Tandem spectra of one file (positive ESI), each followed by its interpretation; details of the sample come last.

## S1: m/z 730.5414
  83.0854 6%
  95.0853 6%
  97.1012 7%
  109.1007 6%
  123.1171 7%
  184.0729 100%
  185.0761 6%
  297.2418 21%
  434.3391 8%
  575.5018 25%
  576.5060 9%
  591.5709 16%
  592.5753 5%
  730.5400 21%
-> [M+H]+ of PC 32:2, C40H76NO8P (rule-based lipid annotation). RT 1484 s.
Annotated peaks: m/z 83.0854 C6H11+ | m/z 95.0853 C7H11+ | m/z 97.1012 C7H13+ | m/z 109.1007 C8H13+ | m/z 123.1171 C9H15+ | m/z 184.0729 C5H15NO4P+ | m/z 297.2418 C18H33O3+ | m/z 434.3391 C23H49NO4P+ | m/z 575.5018 C37H67O4+ | m/z 591.5709 C39H75O3+ | m/z 730.5400 C40H77NO8P+ (precursor)

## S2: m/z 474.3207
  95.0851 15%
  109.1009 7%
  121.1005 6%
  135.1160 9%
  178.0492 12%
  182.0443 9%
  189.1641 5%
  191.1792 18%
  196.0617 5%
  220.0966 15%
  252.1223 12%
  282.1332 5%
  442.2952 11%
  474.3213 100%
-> Ion C28H44NO5+, likely [M+H]+ of C28H43NO5; structure open. Likely class: Prenol lipids. RT 1037 s.
Annotated peaks: m/z 95.0851 C7H11+ | m/z 109.1009 C8H13+ | m/z 178.0492 C9H8NO3+ | m/z 182.0443 C8H8NO4+ | m/z 189.1641 C14H21+ | m/z 196.0617 C9H10NO4+ | m/z 220.0966 C12H14NO3+ | m/z 252.1223 C13H18NO4+ | m/z 282.1332 C14H20NO5+ | m/z 442.2952 C27H40NO4+ loss of CH4O | m/z 474.3213 C28H44NO5+ (precursor)

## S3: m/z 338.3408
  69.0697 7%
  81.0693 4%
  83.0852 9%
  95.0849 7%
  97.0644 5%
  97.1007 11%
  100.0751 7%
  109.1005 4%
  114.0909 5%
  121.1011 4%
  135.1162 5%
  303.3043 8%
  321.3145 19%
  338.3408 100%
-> Lipid FA 22:1 amide (C22H43NO, [M+H]+); chains and positions are not fixed. RT 1004 s.
Annotated peaks: m/z 69.0697 C5H9+ | m/z 81.0693 C6H9+ | m/z 83.0852 C6H11+ | m/z 95.0849 C7H11+ | m/z 97.0644 C6H9O+ | m/z 97.1007 C7H13+ | m/z 100.0751 C5H10NO+ | m/z 109.1005 C8H13+ | m/z 114.0909 C6H12NO+ | m/z 303.3043 C22H39+ loss of H2O + NH3 | m/z 321.3145 C22H41O+ loss of NH3 | m/z 338.3408 C22H44NO+ (precursor)

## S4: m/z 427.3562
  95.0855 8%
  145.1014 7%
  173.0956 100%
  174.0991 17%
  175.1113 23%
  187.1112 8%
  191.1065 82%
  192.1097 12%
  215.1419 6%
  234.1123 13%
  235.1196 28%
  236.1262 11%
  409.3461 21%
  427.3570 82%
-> Ion C29H47O2+, likely [M+H]+ of C29H46O2; structure open. Likely class: Steroids and steroid derivatives. RT 977 s.
Annotated peaks: m/z 95.0855 C7H11+ | m/z 145.1014 C11H13+ | m/z 173.0956 C12H13O+ | m/z 175.1113 C12H15O+ | m/z 187.1112 C13H15O+ | m/z 191.1065 C12H15O2+ | m/z 215.1419 C15H19O+ | m/z 409.3461 C29H45O+ loss of H2O | m/z 427.3570 C29H47O2+ (precursor)
Chance of each structure for C29H46O2 [M+H]+: CCC(CCC(C)C1CCC2C3=C(CCC21C)C1(C)CCC(O)CC1=CC3=O)C(C)C 0.31 | none of these 0.69

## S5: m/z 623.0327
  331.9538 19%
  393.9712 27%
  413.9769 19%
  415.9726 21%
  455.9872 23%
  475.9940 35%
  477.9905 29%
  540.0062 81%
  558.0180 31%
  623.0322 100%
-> Unassigned. RT 1370 s.

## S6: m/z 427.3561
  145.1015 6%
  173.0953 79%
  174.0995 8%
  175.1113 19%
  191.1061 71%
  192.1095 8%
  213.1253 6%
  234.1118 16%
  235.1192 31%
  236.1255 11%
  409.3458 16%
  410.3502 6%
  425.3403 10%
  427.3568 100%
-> Ion C29H47O2+, likely [M+H]+ of C29H46O2; structure open. Likely class: Steroids and steroid derivatives. RT 981 s.
Annotated peaks: m/z 145.1015 C11H13+ | m/z 173.0953 C12H13O+ | m/z 175.1113 C12H15O+ | m/z 191.1061 C12H15O2+ | m/z 409.3458 C29H45O+ loss of H2O | m/z 427.3568 C29H47O2+ (precursor)
Chance of each structure for C29H46O2 [M+H]+: CCC(CCC(C)C1CCC2C3=C(CCC21C)C1(C)CCC(O)CC1=CC3=O)C(C)C 0.31 | none of these 0.69

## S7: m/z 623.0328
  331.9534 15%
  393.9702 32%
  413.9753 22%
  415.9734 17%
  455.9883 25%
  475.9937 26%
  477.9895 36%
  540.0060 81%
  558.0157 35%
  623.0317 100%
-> No annotation. RT 1403 s.

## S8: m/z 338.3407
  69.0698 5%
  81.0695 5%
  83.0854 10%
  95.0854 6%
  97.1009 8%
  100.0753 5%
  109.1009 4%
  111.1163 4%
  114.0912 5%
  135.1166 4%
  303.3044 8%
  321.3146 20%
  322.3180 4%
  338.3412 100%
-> Ion C22H44NO+, likely [M+H]+ of C22H43NO; structure open. Likely class: Fatty Acyls. RT 1008 s.
Annotated peaks: m/z 69.0698 C5H9+ | m/z 81.0695 C6H9+ | m/z 83.0854 C6H11+ | m/z 95.0854 C7H11+ | m/z 97.1009 C7H13+ | m/z 100.0753 C5H10NO+ | m/z 109.1009 C8H13+ | m/z 111.1163 C8H15+ | m/z 114.0912 C6H12NO+ | m/z 303.3044 C22H39+ loss of H2O + NH3 | m/z 321.3146 C22H41O+ loss of NH3 | m/z 338.3412 C22H44NO+ (precursor)

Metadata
Source: Spongia (sponge)
Preparation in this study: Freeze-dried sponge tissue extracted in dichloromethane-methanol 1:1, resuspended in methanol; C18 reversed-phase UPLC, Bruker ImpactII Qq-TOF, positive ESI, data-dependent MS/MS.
Sample: setting: Solomon Islands; material: frozen sponge tissue; method: C18 reversed phase, positive ESI, Bruker ImpactII Qq-TOF; extract: dichloromethane-methanol (1:1)
Dataset: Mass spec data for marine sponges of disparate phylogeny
Keywords: Marine sponge, Natural products
